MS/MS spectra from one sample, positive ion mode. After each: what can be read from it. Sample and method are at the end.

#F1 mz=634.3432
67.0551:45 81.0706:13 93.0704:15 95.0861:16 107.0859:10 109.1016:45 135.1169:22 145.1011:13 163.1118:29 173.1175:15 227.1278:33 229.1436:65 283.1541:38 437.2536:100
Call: Likely formula C30H48O13 ([M+NH4]+, ion C30H52NO13+). Energy setting: 27.5.
Fragment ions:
- 67.0551 C5H7+
- 81.0706 C6H9+
- 93.0704 C7H9+
- 95.0861 C7H11+
- 107.0859 C8H11+
- 109.1016 C8H13+
- 135.1169 C10H15+
- 145.1011 C11H13+
- 163.1118 C11H15O+
- 173.1175 C9H17O3+
- 227.1278 C12H19O4+
- 229.1436 C12H21O4+
- 283.1541 C15H23O5+
- 437.2536 C24H37O7+ (C6H15NO6 lost)

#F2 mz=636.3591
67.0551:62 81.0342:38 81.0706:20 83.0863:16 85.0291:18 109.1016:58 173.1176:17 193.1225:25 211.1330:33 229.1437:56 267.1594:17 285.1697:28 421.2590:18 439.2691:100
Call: Likely formula C30H50O13 ([M+NH4]+, ion C30H54NO13+). Energy setting: 27.5.
Fragment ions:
- 67.0551 C5H7+
- 81.0342 C5H5O+
- 81.0706 C6H9+
- 83.0863 C6H11+
- 85.0291 C4H5O2+
- 109.1016 C8H13+
- 173.1176 C9H17O3+
- 193.1225 C12H17O2+
- 211.1330 C12H19O3+
- 229.1437 C12H21O4+
- 267.1594 C15H23O4+
- 285.1697 C15H25O5+
- 439.2691 C24H39O7+ (C6H15NO6 lost)

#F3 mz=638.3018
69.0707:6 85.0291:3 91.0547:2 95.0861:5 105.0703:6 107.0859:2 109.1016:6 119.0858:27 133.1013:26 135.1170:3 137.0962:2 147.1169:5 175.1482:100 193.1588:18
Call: Likely formula C28H44O15 ([M+NH4]+, ion C28H48NO15+). Energy setting: 27.5.
Fragment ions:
- 69.0707 C5H9+
- 95.0861 C7H11+
- 105.0703 C8H9+
- 109.1016 C8H13+
- 119.0858 C9H11+
- 133.1013 C10H13+
- 147.1169 C11H15+
- 175.1482 C13H19+
- 193.1588 C13H21O+

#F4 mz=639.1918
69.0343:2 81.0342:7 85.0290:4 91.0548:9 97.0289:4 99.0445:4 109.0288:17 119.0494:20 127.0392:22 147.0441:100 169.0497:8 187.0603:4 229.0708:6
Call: Tentative composition C29H35O16+. Likely class: Carboxylic acids and derivatives. Energy setting: 27.5.
Fragment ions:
- 81.0342 C5H5O+
- 91.0548 C7H7+
- 97.0289 C5H5O2+
- 99.0445 C5H7O2+
- 109.0288 C6H5O2+
- 119.0494 C8H7O+
- 127.0392 C6H7O3+
- 147.0441 C9H7O2+
- 169.0497 C8H9O4+
- 187.0603 C8H11O5+
- 229.0708 C10H13O6+

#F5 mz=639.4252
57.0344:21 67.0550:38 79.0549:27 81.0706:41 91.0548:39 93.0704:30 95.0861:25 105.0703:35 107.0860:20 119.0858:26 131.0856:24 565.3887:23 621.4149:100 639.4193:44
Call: Best formula C39H58O7 as [M+H]+; not identified further. Energy setting: 27.5.
Fragment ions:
- 57.0344 C3H5O+
- 67.0550 C5H7+
- 79.0549 C6H7+
- 81.0706 C6H9+
- 91.0548 C7H7+
- 93.0704 C7H9+
- 95.0861 C7H11+
- 105.0703 C8H9+
- 107.0860 C8H11+
- 119.0858 C9H11+
- 131.0856 C10H11+
- 565.3887 C36H53O5+ (C3H6O2 lost)
- 621.4149 C39H57O6+ (H2O lost)

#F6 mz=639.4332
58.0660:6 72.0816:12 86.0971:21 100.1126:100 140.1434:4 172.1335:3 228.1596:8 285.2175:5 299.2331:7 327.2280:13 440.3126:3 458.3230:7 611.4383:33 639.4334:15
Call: Likely formula C33H58N4O8 ([M+H]+, ion C33H59N4O8+). Likely class: Peptidomimetics. Energy setting: 27.5.
Fragment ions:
- 58.0660 C3H8N+
- 72.0816 C4H10N+
- 86.0971 C5H12N+
- 100.1126 C6H14N+
- 228.1596 C12H22NO3+
- 285.2175 C15H29N2O3+
- 299.2331 C16H31N2O3+
- 327.2280 C17H31N2O4+
- 458.3230 C23H44N3O6+ (C10H15NO2 lost)
- 611.4383 C32H59N4O7+ (CO lost)
- 639.4334 C33H59N4O8+ (precursor)
Structure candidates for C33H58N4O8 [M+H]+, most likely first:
- Sporidesmolide-I, CC(C)CC1N=C(O)C(C(C)C)N=C(O)C(C(C)C)OC(=O)C(CC(C)C)N(C)C(=O)C(C(C)C)N=C(O)C(C(C)C)OC1=O (0.30)
- CC(C)CC1NC(=O)C(C(C)C)NC(=O)CC(C)COC(=O)C(CC(C)C)N(C)C(=O)C(C(C)C)NC(=O)C(C(C)C)OC1=O (0.15)
- not listed (0.55)

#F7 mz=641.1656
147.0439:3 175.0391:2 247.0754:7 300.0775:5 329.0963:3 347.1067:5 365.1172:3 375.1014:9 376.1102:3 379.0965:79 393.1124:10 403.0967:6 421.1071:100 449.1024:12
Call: No confident match or formula. Energy setting: 27.5.

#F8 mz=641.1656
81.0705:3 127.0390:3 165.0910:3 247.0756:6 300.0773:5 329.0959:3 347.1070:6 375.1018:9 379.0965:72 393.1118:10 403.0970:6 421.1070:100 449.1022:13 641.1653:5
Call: No confident match or formula. Energy setting: 27.5.

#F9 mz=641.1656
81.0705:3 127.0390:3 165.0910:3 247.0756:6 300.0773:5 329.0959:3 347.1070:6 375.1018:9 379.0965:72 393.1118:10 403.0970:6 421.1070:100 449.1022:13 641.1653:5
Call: No confident match or formula. Energy setting: 27.5.

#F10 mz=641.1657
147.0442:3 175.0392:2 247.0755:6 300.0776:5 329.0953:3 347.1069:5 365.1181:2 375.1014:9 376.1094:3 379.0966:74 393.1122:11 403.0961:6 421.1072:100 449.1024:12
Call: Unknown. Energy setting: 27.5.

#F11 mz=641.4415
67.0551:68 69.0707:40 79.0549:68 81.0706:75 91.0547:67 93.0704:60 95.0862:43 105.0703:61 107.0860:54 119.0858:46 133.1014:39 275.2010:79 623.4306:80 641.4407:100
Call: Tentative composition C39H61O7+. Energy setting: 27.5.
Fragment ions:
- 67.0551 C5H7+
- 69.0707 C5H9+
- 79.0549 C6H7+
- 81.0706 C6H9+
- 91.0547 C7H7+
- 93.0704 C7H9+
- 95.0862 C7H11+
- 105.0703 C8H9+
- 107.0860 C8H11+
- 119.0858 C9H11+
- 133.1014 C10H13+
- 275.2010 C18H27O2+
- 623.4306 C39H59O6+ (H2O lost)
- 641.4407 C39H61O7+ (precursor)
Structure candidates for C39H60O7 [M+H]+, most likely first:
- CCC=CCC1C(=O)C=CC1CCCCCCCC(=O)OCC(CO)OC(=O)CCCCCCCC1C=CC(=O)C1CC=CCC (in silico) (0.13)
- CCC=CCC1C(=O)C=CC1CCCCCCCC(=O)OCC(O)COC(=O)CCCCCCCC1C=CC(=O)C1CC=CCC (in silico) (0.04)
- not listed (0.83)

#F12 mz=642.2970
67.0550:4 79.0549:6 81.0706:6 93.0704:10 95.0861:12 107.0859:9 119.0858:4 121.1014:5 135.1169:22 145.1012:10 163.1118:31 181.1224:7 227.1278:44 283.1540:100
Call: Ion formula C27H48NO16+; adduct and structure open. Energy setting: 27.5.
Fragment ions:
- 79.0549 C6H7+
- 81.0706 C6H9+
- 93.0704 C7H9+
- 95.0861 C7H11+
- 107.0859 C8H11+
- 121.1014 C9H13+
- 135.1169 C10H15+
- 145.1012 C11H13+
- 163.1118 C11H15O+
- 181.1224 C11H17O2+
- 227.1278 C12H19O4+
- 283.1540 C15H23O5+

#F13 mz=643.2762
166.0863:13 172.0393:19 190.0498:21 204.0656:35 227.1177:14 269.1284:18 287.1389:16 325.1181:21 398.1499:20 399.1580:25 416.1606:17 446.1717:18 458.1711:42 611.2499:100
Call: Ep-PxB-6, C35H38N4O8, [M+H]+, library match (level 2). SMILES C=CC1=C(C)C(=Cc2[nH]c(C3c4[nH]c(Cc5[nH]c(C=O)c(C)c5CCO)c(C)c4C(=O)C3C(=O)OC)c(CCC(=O)O)c2C)NC1=O Regioisomers cannot be ruled out by MS2. Energy setting: 27.5.
Fragment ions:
- 166.0863 C9H12NO2+
- 172.0393 C10H6NO2+
- 190.0498 C10H8NO3+
- 204.0656 C11H10NO3+
- 227.1177 C14H15N2O+
- 269.1284 C16H17N2O2+
- 287.1389 C16H19N2O3+
- 325.1181 C18H17N2O4+
- 398.1499 C24H20N3O3+
- 399.1580 C24H21N3O3+•
- 416.1606 C24H22N3O4+
- 446.1717 C25H24N3O5+ (C10H15NO3 lost)
- 458.1711 C26H24N3O5+ (C9H15NO3 lost)
- 611.2499 C34H35N4O7+ (CH4O lost)

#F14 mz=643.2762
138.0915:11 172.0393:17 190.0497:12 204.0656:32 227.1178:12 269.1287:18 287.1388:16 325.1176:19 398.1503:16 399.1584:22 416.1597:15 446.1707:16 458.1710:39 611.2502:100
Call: Tentative: Ep-PxB-6 (C35H38N4O8, [M+H]+), Cc1c(C=O)[nH]c(Cc2[nH]c3c(c2C)C(=O)C(C(=O)OC)C3c2[nH]c(C=C3NC(=O)C(C=C)=C3C)c(C)c2CCC(=O)O)c1CCO, or a close isomer. Energy setting: 27.5.
Fragment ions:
- 138.0915 C8H12NO+
- 172.0393 C10H6NO2+
- 190.0497 C10H8NO3+
- 204.0656 C11H10NO3+
- 227.1178 C14H15N2O+
- 269.1287 C16H17N2O2+
- 287.1388 C16H19N2O3+
- 325.1176 C15H19NO7+•
- 398.1503 C24H20N3O3+
- 399.1584 C24H21N3O3+•
- 416.1597 C21H24N2O7+•
- 446.1707 C25H24N3O5+ (C10H15NO3 lost)
- 458.1710 C26H24N3O5+ (C9H15NO3 lost)
- 611.2502 C34H35N4O7+ (CH4O lost)

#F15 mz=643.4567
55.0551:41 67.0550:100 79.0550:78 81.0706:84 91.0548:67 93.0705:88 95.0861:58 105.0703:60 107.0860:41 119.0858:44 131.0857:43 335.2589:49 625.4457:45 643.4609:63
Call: Ion formula C39H63O7+; adduct and structure open. Energy setting: 27.5.
Fragment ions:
- 55.0551 C4H7+
- 67.0550 C5H7+
- 79.0550 C6H7+
- 81.0706 C6H9+
- 91.0548 C7H7+
- 93.0705 C7H9+
- 95.0861 C7H11+
- 105.0703 C8H9+
- 107.0860 C8H11+
- 119.0858 C9H11+
- 131.0857 C10H11+
- 335.2589 C21H35O3+
- 625.4457 C39H61O6+ (H2O lost)
- 643.4609 C39H63O7+ (precursor)

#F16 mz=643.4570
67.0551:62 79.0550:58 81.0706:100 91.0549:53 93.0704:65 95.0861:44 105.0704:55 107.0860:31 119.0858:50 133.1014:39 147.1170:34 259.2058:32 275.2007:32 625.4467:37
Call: Ion formula C39H63O7+; adduct and structure open. Energy setting: 27.5.
Fragment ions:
- 67.0551 C5H7+
- 79.0550 C6H7+
- 81.0706 C6H9+
- 91.0549 C7H7+
- 93.0704 C7H9+
- 95.0861 C7H11+
- 105.0704 C8H9+
- 107.0860 C8H11+
- 119.0858 C9H11+
- 133.1014 C10H13+
- 147.1170 C11H15+
- 259.2058 C18H27O+
- 275.2007 C18H27O2+
- 625.4467 C39H61O6+ (H2O lost)

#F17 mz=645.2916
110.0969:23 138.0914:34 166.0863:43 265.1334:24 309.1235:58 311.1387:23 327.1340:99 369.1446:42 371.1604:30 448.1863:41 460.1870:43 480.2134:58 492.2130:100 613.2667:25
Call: Likely formula C35H40N4O8 ([M+H]+, ion C35H41N4O8+). Likely class: Tetrapyrroles and derivatives. Energy setting: 27.5.
Fragment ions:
- 110.0969 C7H12N+
- 138.0914 C8H12NO+
- 166.0863 C9H12NO2+
- 265.1334 C17H17N2O+
- 309.1235 C18H17N2O3+
- 311.1387 C18H19N2O3+
- 327.1340 C18H19N2O4+
- 369.1446 C20H21N2O5+
- 371.1604 C20H23N2O5+
- 448.1863 C25H26N3O5+ (C10H15NO3 lost)
- 460.1870 C26H26N3O5+ (C9H15NO3 lost)
- 480.2134 C26H30N3O6+ (C9H11NO2 lost)
- 492.2130 C27H30N3O6+ (C8H11NO2 lost)
- 613.2667 C34H37N4O7+ (CH4O lost)
Structure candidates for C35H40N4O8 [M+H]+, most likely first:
- C=CC1=C(C)C(CC2=NC(=C3c4[nH]c(Cc5[nH]c(C=O)c(C)c5CCO)c(C)c4C(=O)C3C(=O)OC)C(CCC(=O)O)C2C)NC1=O (0.30)
- not listed (0.70)

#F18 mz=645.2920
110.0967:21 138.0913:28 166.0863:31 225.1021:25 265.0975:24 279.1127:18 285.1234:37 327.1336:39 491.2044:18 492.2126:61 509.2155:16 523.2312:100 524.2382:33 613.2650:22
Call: Likely formula C35H40N4O8 ([M+H]+, ion C35H41N4O8+). Likely class: Tetrapyrroles and derivatives. Energy setting: 27.5.
Fragment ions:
- 110.0967 C7H12N+
- 138.0913 C8H12NO+
- 166.0863 C9H12NO2+
- 225.1021 C14H13N2O+
- 265.0975 C16H13N2O2+
- 279.1127 C17H15N2O2+
- 285.1234 C16H17N2O3+
- 327.1336 C18H19N2O4+
- 492.2126 C27H30N3O6+ (C8H11NO2 lost)
- 509.2155 C27H31N3O7+•
- 523.2312 C28H33N3O7+•
- 613.2650 C34H37N4O7+ (CH4O lost)
Structure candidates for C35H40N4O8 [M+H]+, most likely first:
- C=CC1=C(C)C(CC2=NC(=C3c4[nH]c(Cc5[nH]c(C=O)c(C)c5CCO)c(C)c4C(=O)C3C(=O)OC)C(CCC(=O)O)C2C)NC1=O (0.30)
- not listed (0.70)

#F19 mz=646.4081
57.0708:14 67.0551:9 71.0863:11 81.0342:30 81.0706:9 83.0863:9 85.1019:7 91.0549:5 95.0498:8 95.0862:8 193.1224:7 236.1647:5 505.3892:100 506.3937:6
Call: Ion formula C33H61NO9P+; adduct and structure open. Likely class: Glycerophospholipids. Energy setting: 27.5.
Fragment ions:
- 57.0708 C4H9+
- 67.0551 C5H7+
- 71.0863 C5H11+
- 81.0342 C5H5O+
- 81.0706 C6H9+
- 83.0863 C6H11+
- 85.1019 C6H13+
- 91.0549 C7H7+
- 95.0498 C6H7O+
- 95.0862 C7H11+
- 193.1224 C12H17O2+
- 236.1647 C14H22NO2+
- 505.3892 C31H53O5+ (C2H8NO4P lost)

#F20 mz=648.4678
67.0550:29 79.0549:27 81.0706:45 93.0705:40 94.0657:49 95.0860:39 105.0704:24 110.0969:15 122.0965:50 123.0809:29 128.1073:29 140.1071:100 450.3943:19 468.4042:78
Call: [M+H]+ of HexCer 28:1;O4, C34H65NO10. Energy setting: 27.5.
Fragment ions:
- 67.0550 C5H7+
- 79.0549 C6H7+
- 81.0706 C6H9+
- 93.0705 C7H9+
- 94.0657 C6H8N+
- 95.0860 C7H11+
- 105.0704 C8H9+
- 110.0969 C7H12N+
- 122.0965 C8H12N+
- 123.0809 C8H11O+
- 128.1073 C7H14NO+
- 140.1071 C8H14NO+
- 450.3943 C28H52NO3+ (C6H14O7 lost)
- 468.4042 C28H54NO4+ (C6H12O6 lost)

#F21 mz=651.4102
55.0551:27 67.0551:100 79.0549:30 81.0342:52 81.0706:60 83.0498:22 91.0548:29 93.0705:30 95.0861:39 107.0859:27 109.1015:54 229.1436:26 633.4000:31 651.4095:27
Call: Ion formula C36H59O10+; adduct and structure open. Energy setting: 27.5.
Fragment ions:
- 55.0551 C4H7+
- 67.0551 C5H7+
- 79.0549 C6H7+
- 81.0342 C5H5O+
- 81.0706 C6H9+
- 83.0498 C5H7O+
- 91.0548 C7H7+
- 93.0705 C7H9+
- 95.0861 C7H11+
- 107.0859 C8H11+
- 109.1015 C8H13+
- 229.1436 C12H21O4+
- 633.4000 C36H57O9+ (H2O lost)
- 651.4095 C36H59O10+ (precursor)

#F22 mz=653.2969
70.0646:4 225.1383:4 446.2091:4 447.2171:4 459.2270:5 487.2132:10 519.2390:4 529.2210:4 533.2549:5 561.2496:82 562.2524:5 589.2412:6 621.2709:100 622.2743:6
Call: Likely formula C37H40N4O7 ([M+H]+, ion C37H41N4O7+). Likely class: Tetrapyrroles and derivatives. Energy setting: 27.5.
Fragment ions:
- 225.1383 C15H17N2+
- 561.2496 C34H33N4O4+ (C3H8O3 lost)
- 621.2709 C36H37N4O6+ (CH4O lost)
Structure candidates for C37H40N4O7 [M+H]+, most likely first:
- C=Cc1c2[nH]c(c1C)C=C1N=C(C(=C(O)C(=O)OC)C3=NC(=CC4=NC(=C2)C(C)=C4CC)C(C)=C3C(=O)OC)C(CCC(=O)OC)C1C (0.14)
- C=Cc1c(C)c2cc3nc(c4c5nc(cc6[nH]c(cc1[nH]2)c(C)c6CC)C(C)=C5C(=O)OC4(OC)C(=O)OC)C(CCC(=O)OC)C3C (0.08)
- not listed (0.78)

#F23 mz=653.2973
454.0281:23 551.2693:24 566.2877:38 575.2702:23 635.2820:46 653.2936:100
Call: Not annotated. Energy setting: 27.5.

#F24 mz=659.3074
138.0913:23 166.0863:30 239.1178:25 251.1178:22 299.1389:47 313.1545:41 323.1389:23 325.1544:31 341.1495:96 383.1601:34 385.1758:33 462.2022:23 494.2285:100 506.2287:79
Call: Ion formula C36H43N4O8+; adduct and structure open. Likely class: Tetrapyrroles and derivatives. Energy setting: 27.5.
Fragment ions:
- 138.0913 C8H12NO+
- 166.0863 C9H12NO2+
- 239.1178 C15H15N2O+
- 251.1178 C16H15N2O+
- 299.1389 C17H19N2O3+
- 313.1545 C18H21N2O3+
- 323.1389 C19H19N2O3+
- 325.1544 C19H21N2O3+
- 341.1495 C19H21N2O4+
- 383.1601 C21H23N2O5+
- 385.1758 C21H25N2O5+
- 462.2022 C26H28N3O5+ (C10H15NO3 lost)
- 494.2285 C27H32N3O6+ (C9H11NO2 lost)
- 506.2287 C28H32N3O6+ (C8H11NO2 lost)

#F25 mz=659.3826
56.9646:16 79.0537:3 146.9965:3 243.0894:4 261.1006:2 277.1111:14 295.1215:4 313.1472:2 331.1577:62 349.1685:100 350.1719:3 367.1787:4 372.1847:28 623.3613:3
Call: Unassigned. Energy setting: 27.5.

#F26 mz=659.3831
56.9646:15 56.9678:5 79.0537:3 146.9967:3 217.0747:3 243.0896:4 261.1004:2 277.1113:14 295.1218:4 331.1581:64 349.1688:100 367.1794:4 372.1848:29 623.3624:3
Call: No annotation. Energy setting: 27.5.

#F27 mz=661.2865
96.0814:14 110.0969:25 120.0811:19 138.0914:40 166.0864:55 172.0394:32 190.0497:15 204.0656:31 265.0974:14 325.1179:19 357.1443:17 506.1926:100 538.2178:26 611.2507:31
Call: Likely formula C35H40N4O9 ([M+H]+, ion C35H41N4O9+). Likely class: Tetrapyrroles and derivatives. Energy setting: 27.5.
Fragment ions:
- 96.0814 C6H10N+
- 110.0969 C7H12N+
- 120.0811 C8H10N+
- 138.0914 C8H12NO+
- 166.0864 C9H12NO2+
- 172.0394 C10H6NO2+
- 190.0497 C10H8NO3+
- 204.0656 C11H10NO3+
- 265.0974 C16H13N2O2+
- 357.1443 C19H21N2O5+
- 506.1926 C27H28N3O7+ (C8H13NO2 lost)
- 538.2178 C28H32N3O8+ (C7H9NO lost)
- 611.2507 C34H35N4O7+ (CH6O2 lost)

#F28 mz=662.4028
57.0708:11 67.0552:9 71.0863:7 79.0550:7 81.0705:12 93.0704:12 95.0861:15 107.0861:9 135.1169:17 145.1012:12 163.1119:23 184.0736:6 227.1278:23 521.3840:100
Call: Ion formula C33H61NO10P+; adduct and structure open. Likely class: Glycerophospholipids. Energy setting: 27.5.
Fragment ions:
- 57.0708 C4H9+
- 67.0552 C5H7+
- 71.0863 C5H11+
- 79.0550 C6H7+
- 81.0705 C6H9+
- 93.0704 C7H9+
- 95.0861 C7H11+
- 107.0861 C8H11+
- 135.1169 C10H15+
- 145.1012 C11H13+
- 163.1119 C11H15O+
- 184.0736 C5H15NO4P+
- 227.1278 C12H19O4+
- 521.3840 C31H53O6+ (C2H8NO4P lost)

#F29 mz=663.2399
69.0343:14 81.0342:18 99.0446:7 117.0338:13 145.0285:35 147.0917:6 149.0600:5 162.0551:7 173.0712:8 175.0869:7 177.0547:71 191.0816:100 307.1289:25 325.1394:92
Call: Ion formula C31H39N2O14+; adduct and structure open. Energy setting: 27.5.
Fragment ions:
- 69.0343 C4H5O+
- 81.0342 C5H5O+
- 99.0446 C5H7O2+
- 117.0338 C8H5O+
- 145.0285 C9H5O2+
- 147.0917 C9H11N2+
- 149.0600 C9H9O2+
- 162.0551 C9H8NO2+
- 173.0712 C10H9N2O+
- 175.0869 C10H11N2O+
- 177.0547 C10H9O3+
- 191.0816 C10H11N2O2+
- 307.1289 C15H19N2O5+
- 325.1394 C15H21N2O6+

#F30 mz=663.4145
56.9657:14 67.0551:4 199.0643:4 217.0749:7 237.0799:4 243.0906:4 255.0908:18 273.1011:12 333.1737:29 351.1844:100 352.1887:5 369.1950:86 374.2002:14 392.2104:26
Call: No confident match or formula. Energy setting: 27.5.

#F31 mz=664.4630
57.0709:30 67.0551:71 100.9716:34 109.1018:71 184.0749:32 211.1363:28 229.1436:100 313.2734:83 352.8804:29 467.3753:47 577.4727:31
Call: Unknown. Energy setting: 27.5.

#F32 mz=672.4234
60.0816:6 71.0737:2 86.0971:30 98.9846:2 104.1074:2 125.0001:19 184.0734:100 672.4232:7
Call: Ion formula C35H63NO9P+; adduct and structure open. Likely class: Glycerophospholipids. Energy setting: 27.5.
Fragment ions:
- 60.0816 C3H10N+
- 86.0971 C5H12N+
- 125.0001 C2H6O4P+
- 184.0734 C5H15NO4P+
- 672.4232 C35H63NO9P+ (precursor)

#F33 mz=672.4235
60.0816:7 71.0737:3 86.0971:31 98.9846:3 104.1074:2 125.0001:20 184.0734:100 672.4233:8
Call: Ion formula C35H63NO9P+; adduct and structure open. Likely class: Glycerophospholipids. Energy setting: 27.5.
Fragment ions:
- 60.0816 C3H10N+
- 86.0971 C5H12N+
- 125.0001 C2H6O4P+
- 184.0734 C5H15NO4P+
- 672.4233 C35H63NO9P+ (precursor)

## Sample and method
Species named by the depositors: Musa balbisiana
Instrument: Q Exactive
Project: Reference metabolome of Musa balbisiana, several tissues, redundant spectra removed
